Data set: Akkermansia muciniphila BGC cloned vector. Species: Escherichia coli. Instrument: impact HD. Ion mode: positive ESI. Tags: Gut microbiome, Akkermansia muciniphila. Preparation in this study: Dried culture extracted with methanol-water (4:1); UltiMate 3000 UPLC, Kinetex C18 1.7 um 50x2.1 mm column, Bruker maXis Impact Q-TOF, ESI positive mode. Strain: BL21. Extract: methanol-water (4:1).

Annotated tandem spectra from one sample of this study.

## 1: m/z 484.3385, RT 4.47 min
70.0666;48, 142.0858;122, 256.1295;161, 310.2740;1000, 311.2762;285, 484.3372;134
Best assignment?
Not annotated.

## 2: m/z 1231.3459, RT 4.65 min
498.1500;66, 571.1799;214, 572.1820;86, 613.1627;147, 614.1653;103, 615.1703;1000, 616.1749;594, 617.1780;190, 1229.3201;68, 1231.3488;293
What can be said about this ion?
Unknown.

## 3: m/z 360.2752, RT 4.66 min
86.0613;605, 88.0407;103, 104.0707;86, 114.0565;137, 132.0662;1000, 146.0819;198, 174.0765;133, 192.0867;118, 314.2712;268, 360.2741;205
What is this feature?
Likely formula C19H37NO5 ([M+H]+, ion C19H38NO5+). Confidence 0.98.
Assigned peaks: m/z 86.0613 C4H8NO+; m/z 104.0707 C4H10NO2+; m/z 132.0662 C5H10NO3+; m/z 146.0819 C6H12NO3+; m/z 174.0765 C7H12NO4+ loss of C12H26O; m/z 192.0867 C7H14NO5+ loss of C12H24; m/z 314.2712 C18H36NO3+ loss of CH2O2; m/z 360.2741 precursor
